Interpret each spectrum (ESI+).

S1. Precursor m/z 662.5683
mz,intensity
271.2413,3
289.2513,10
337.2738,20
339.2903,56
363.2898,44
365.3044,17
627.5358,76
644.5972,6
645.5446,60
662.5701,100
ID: DG 38:4, C41H72O5, [M+NH4]+; diacylglycerol by its class-specific fragments. RT = 7.9 min.
Fragment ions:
- 662.5701 C41H76NO5+ precursor
- 645.5446 C41H73O5+
- 627.5358 C41H71O4+
- 365.3044 C23H41O3+
- 363.2898 C23H39O3+
- 339.2903 C21H39O3+
- 337.2738 C21H37O3+
- 289.2513 C20H33O+

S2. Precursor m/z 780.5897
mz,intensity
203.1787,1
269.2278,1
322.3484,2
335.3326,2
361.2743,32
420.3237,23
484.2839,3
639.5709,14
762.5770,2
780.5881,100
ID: Likely formula C45H82NO7P ([M+H]+, ion C45H83NO7P+). RT = 7.9 min.
Fragment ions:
- 780.5881 C45H83NO7P+ precursor
- 762.5770 C45H81NO6P+
- 639.5709 C43H75O3+
- 484.2839 C25H43NO6P+
- 420.3237 C22H47NO4P+
- 361.2743 C23H37O3+
- 335.3326 C23H43O+
- 322.3484 C22H44N+

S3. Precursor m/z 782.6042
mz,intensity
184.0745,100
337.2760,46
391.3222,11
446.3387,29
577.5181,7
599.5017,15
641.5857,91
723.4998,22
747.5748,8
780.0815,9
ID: The ion is best explained as C45H85NO7P+. RT = 8.0 min.
Fragment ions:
- 747.5748 C45H80O6P+
- 641.5857 C43H77O3+
- 599.5017 C39H67O4+
- 577.5181 C37H69O4+
- 446.3387 C24H49NO4P+
- 391.3222 C25H43O3+
- 337.2760 C21H37O3+
- 184.0745 C5H15NO4P+

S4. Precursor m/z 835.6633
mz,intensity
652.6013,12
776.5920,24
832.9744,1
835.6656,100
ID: Lipid SM 42:2;O2 (C47H93N2O6P, [M+Na]+); chains and positions are not fixed. RT = 8.0 min.
Fragment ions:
- 835.6656 C47H93N2NaO6P+ precursor
- 776.5920 C44H84NNaO6P+

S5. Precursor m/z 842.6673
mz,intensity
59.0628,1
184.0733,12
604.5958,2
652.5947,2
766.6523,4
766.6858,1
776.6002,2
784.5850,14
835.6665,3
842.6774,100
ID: Fragments are those of a phosphatidylcholine. Mass fits PC 40:2, C48H92NO8P, as [M+H]+. Sum composition; the individual chains are not resolved. RT = 8.0 min.
Fragment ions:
- 784.5850 C44H83NO8P+
- 776.6002 C46H83NO6P+
- 184.0733 C5H15NO4P+

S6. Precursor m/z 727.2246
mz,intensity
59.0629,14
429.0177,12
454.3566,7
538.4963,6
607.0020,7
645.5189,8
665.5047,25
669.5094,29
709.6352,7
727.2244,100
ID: Unknown. RT = 8.2 min

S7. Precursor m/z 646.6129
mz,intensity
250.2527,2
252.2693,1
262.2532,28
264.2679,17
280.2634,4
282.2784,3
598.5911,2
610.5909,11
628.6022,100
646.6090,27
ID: Ion formula C42H80NO3+; adduct and structure open. Likely class: Sphingolipids. RT = 8.2 min.
Fragment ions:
- 646.6090 C42H80NO3+ precursor
- 628.6022 C42H78NO2+
- 610.5909 C42H76NO+
- 280.2634 C18H34NO+
- 264.2679 C18H34N+
- 262.2532 C18H32N+

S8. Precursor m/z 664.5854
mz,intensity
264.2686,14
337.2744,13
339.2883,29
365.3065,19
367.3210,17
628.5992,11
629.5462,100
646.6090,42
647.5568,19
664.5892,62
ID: Level 3: DG 38:3 | C41H74O5 | [M+NH4]+. Sum composition; the individual chains are not resolved. RT = 8.3 min.
Fragment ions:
- 664.5892 C41H78NO5+ precursor
- 367.3210 C23H43O3+
- 365.3065 C23H41O3+
- 339.2883 C21H39O3+
- 337.2744 C21H37O3+
- 264.2686 C18H34N+

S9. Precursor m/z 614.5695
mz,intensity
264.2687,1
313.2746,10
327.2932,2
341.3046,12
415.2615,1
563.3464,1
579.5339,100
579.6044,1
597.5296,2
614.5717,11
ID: Tentative composition C37H76NO5+. RT = 8.5 min.
Fragment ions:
- 614.5717 C37H76NO5+ precursor
- 579.5339 C37H71O4+
- 341.3046 C21H41O3+
- 313.2746 C19H37O3+

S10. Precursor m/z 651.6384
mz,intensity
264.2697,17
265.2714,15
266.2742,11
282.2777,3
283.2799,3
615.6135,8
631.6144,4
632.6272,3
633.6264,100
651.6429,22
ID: Likely formula C41H82N2O3 ([M+H]+, ion C41H83N2O3+). RT = 8.5 min.
Fragment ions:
- 651.6429 C41H83N2O3+ precursor
- 633.6264 C41H81N2O2+
- 264.2697 C18H34N+
Structure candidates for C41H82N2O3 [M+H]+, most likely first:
- CCCCCCCCCCCCCC=CC(O)C(CO)NC(=O)CCCCCCCCCCCCCCCCCCCCCCN (in silico) (0.15)
- CCCCCCCCCCCCCC=CC(O)C(CO)NC(=O)NCCCCCCCCCCCCCCCCCCCCCC (in silico) (0.06)
- other (0.79)

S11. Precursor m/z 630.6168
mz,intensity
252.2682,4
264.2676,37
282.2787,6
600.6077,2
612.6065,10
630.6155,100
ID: Ion formula C42H80NO2+; adduct and structure open. Likely class: Sphingolipids. RT = 8.6 min.
Fragment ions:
- 630.6155 C42H80NO2+ precursor
- 612.6065 C42H78NO+
- 600.6077 C41H78NO+
- 282.2787 C18H36NO+
- 264.2676 C18H34N+
- 252.2682 C17H34N+

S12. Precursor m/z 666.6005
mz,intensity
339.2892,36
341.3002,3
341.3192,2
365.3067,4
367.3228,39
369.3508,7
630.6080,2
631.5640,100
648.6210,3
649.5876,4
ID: Head-group and chain ions give diacylglycerol: DG 18:1_20:1, C41H76O5, [M+NH4]+. Double-bond positions are not determined. RT = 8.6 min.
Fragment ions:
- 631.5640 C41H75O4+
- 367.3228 C23H43O3+
- 339.2892 C21H39O3+

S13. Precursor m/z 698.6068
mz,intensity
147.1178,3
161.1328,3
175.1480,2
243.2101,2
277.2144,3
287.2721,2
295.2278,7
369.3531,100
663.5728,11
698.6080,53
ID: Likely formula C45H76O4 ([M+NH4]+, ion C45H80NO4+). Likely class: Steroids and steroid derivatives. RT = 8.6 min.
Fragment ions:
- 698.6080 C45H80NO4+ precursor
- 663.5728 C45H75O3+
- 369.3531 C27H45+
- 295.2278 C18H31O3+

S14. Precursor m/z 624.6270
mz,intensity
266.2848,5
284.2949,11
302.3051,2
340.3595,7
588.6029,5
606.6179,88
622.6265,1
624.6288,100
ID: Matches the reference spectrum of Cer 40:0;O2: C40H81NO3, ion [M+H]+. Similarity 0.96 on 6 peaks. RT = 8.7 min.
Fragment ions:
- 606.6179 C40H80NO2+
- 340.3595 C22H46NO+
- 302.3051 C18H40NO2+
- 284.2949 C18H38NO+
- 266.2848 C18H36N+

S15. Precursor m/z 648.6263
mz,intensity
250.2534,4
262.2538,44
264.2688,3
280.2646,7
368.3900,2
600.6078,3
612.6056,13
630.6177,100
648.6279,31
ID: Likely formula C42H81NO3 ([M+H]+, ion C42H82NO3+). RT = 8.7 min.
Fragment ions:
- 648.6279 C42H82NO3+ precursor
- 630.6177 C42H80NO2+
- 612.6056 C42H78NO+
- 280.2646 C18H34NO+
- 262.2538 C18H32N+

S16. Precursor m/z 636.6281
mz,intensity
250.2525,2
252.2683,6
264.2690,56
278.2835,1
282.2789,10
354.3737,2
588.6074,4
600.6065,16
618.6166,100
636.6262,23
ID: Level 3: Cer 18:1;O2/23:0 | C41H81NO3 | [M+H]+. Double-bond positions are not determined. RT = 8.7 min.
Fragment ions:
- 636.6262 C41H82NO3+ precursor
- 618.6166 C41H80NO2+
- 600.6065 C41H78NO+
- 282.2789 C18H36NO+
- 264.2690 C18H34N+
- 252.2683 C17H34N+

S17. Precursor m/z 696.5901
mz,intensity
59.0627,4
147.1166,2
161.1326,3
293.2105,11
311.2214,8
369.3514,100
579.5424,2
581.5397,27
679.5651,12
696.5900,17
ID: Ion formula C45H78NO4+; adduct and structure open. Likely class: Steroids and steroid derivatives. RT = 8.8 min.
Fragment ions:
- 696.5900 C45H78NO4+ precursor
- 679.5651 C45H75O4+
- 369.3514 C27H45+
- 311.2214 C18H31O4+
- 293.2105 C18H29O3+

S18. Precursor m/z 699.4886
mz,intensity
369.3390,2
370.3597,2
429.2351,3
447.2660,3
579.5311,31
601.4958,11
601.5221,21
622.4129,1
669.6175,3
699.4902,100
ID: Likely formula C37H73O8P ([M+Na]+, ion C37H73NaO8P+). Likely class: Glycerophospholipids. RT = 8.9 min.
Fragment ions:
- 699.4902 C37H73NaO8P+ precursor
- 601.5221 C37H70NaO4+
- 579.5311 C35H72NaO4+
- 369.3390 C23H45O3+

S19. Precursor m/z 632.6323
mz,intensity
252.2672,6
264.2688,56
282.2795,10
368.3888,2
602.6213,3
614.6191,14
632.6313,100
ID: Ion formula C42H82NO2+; adduct and structure open. RT = 9.0 min.
Fragment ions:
- 632.6313 C42H82NO2+ precursor
- 602.6213 C41H80NO+
- 282.2795 C18H36NO+
- 264.2688 C18H34N+

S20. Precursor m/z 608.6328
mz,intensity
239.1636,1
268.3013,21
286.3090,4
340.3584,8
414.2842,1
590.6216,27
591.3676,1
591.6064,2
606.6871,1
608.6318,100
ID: Likely formula C40H81NO2 ([M+H]+, ion C40H82NO2+). Likely class: Fatty Acyls. RT = 9.0 min.
Fragment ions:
- 608.6318 C40H82NO2+ precursor
- 591.6064 C40H79O2+
- 590.6216 C40H80NO+
- 340.3584 C22H46NO+
- 268.3013 C18H38N+
Structure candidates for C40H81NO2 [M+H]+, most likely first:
- N-[(2S,3R)-3-hydroxyoctadecan-2-yl]docosanamide, CCCCCCCCCCCCCCCCCCCCCC(=O)NC(C)C(O)CCCCCCCCCCCCCCC (0.30)
- CCCCCCCCCCCCCCCCCCCCCC(=O)NC(CO)CCCCCCCCCCCCCCCC (in silico) (0.05)
- other (0.65)

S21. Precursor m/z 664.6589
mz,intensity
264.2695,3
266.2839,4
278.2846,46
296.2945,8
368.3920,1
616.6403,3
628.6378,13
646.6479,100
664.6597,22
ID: Ion formula C43H86NO3+; adduct and structure open. Likely class: Sphingolipids. RT = 9.1 min.
Fragment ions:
- 664.6597 C43H86NO3+ precursor
- 646.6479 C43H84NO2+
- 628.6378 C43H82NO+
- 296.2945 C19H38NO+
- 278.2846 C19H36N+
- 266.2839 C18H36N+

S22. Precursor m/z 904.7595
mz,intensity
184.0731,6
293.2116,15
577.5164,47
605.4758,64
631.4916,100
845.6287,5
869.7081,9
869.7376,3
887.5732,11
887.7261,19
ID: C55H98O8, [M+NH4]+: TG 52:4;O2 or an isomer (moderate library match). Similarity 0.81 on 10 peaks. RT = 9.1 min.
Fragment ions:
- 631.4916 C39H67O6+
- 605.4758 C37H65O6+
- 577.5164 C37H69O4+
- 293.2116 C18H29O3+

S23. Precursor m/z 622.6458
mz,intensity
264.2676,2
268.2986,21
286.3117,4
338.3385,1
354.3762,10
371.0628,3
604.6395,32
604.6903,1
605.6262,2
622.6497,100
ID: Likely formula C41H83NO2 ([M+H]+, ion C41H84NO2+). RT = 9.2 min.
Fragment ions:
- 622.6497 C41H84NO2+ precursor
- 605.6262 C41H81O2+
- 604.6395 C41H82NO+
- 354.3762 C23H48NO+
- 286.3117 C18H40NO+
- 268.2986 C18H38N+
- 264.2676 C18H34N+
Structure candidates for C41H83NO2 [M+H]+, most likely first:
- CCCCCCCCCCCCCCCCCCCCCCC(=O)NC(C)C(O)CCCCCCCCCCCCCCC (in silico) (0.19)
- other (0.81)

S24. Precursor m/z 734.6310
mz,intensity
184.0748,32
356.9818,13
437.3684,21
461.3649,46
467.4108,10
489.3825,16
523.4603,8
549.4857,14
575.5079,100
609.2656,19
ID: [M+NH4]+ of TG 42:3, C45H80O6 (rule-based lipid annotation). RT = 9.2 min.
Fragment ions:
- 575.5079 C37H67O4+
- 549.4857 C35H65O4+
- 467.4108 C29H55O4+
- 461.3649 C29H49O4+

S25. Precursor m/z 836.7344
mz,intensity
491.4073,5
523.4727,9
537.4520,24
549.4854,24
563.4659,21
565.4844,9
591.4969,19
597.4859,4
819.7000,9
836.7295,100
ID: Ion formula C51H98NO7+; adduct and structure open. Likely class: Glycerolipids. RT = 9.3 min.
Fragment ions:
- 836.7295 C51H98NO7+ precursor
- 591.4969 C37H67O5+
- 565.4844 C35H65O5+
- 563.4659 C35H63O5+
- 549.4854 C35H65O4+
- 537.4520 C33H61O5+
- 523.4727 C33H63O4+
- 491.4073 C31H55O4+

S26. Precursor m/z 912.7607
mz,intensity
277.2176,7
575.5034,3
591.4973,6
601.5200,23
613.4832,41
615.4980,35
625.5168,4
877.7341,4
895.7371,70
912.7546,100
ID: Level 3: C57H98O7 | [M+NH4]+ | TG 54:6;O or isomer. Belongs to triacylglycerol. RT = 9.3 min.
Fragment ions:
- 895.7371 C57H99O7+
- 877.7341 C57H97O6+
- 615.4980 C39H67O5+
- 613.4832 C39H65O5+
- 601.5200 C39H69O4+
- 277.2176 C18H29O2+

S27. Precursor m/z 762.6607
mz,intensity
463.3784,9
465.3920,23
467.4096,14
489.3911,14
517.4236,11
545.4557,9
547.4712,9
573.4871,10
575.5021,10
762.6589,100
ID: Level 3: TG 44:3 | C47H84O6 | [M+NH4]+. Only the total of carbons and double bonds is known. RT = 9.4 min.
Fragment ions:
- 762.6589 C47H88NO6+ precursor
- 575.5021 C37H67O4+
- 573.4871 C37H65O4+
- 547.4712 C35H63O4+
- 545.4557 C35H61O4+
- 517.4236 C33H57O4+
- 467.4096 C29H55O4+
- 465.3920 C29H53O4+
- 463.3784 C29H51O4+

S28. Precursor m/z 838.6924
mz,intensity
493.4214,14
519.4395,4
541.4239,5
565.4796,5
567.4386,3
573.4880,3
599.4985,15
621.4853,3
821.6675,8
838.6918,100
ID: triacylglycerol; TG 50:7; C53H88O6; [M+NH4]+. Only the total of carbons and double bonds is known. RT = 9.5 min.
Fragment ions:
- 838.6918 C53H92NO6+ precursor
- 821.6675 C53H89O6+
- 621.4853 C41H65O4+
- 573.4880 C37H65O4+
- 567.4386 C37H59O4+
- 541.4239 C35H57O4+
- 519.4395 C33H59O4+

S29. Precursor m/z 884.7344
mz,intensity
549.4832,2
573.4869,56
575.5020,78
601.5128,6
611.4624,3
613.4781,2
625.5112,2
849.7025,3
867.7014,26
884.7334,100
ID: Ion formula C55H98NO7+; adduct and structure open. Likely class: Glycerolipids. RT = 9.6 min.
Fragment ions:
- 884.7334 C55H98NO7+ precursor
- 849.7025 C55H93O6+
- 575.5020 C37H67O4+
- 573.4869 C37H65O4+

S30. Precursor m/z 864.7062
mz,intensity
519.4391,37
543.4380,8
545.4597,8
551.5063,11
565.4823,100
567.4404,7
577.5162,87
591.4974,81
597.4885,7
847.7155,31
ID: Tentative composition C55H94NO6+. RT = 9.6 min.
Fragment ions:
- 597.4885 C39H65O4+
- 591.4974 C37H67O5+
- 567.4404 C37H59O4+
- 565.4823 C35H65O5+
- 551.5063 C35H67O4+
- 545.4597 C35H61O4+
- 519.4391 C33H59O4+

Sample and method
Sample origin: Homo sapiens
Material: blood plasma
Treatment: electroconvulsive therapy
Time: about 3 weeks, before tenth ECT
Method: QTOF positive mode
Clinical group: treatment-resistant depression
Title: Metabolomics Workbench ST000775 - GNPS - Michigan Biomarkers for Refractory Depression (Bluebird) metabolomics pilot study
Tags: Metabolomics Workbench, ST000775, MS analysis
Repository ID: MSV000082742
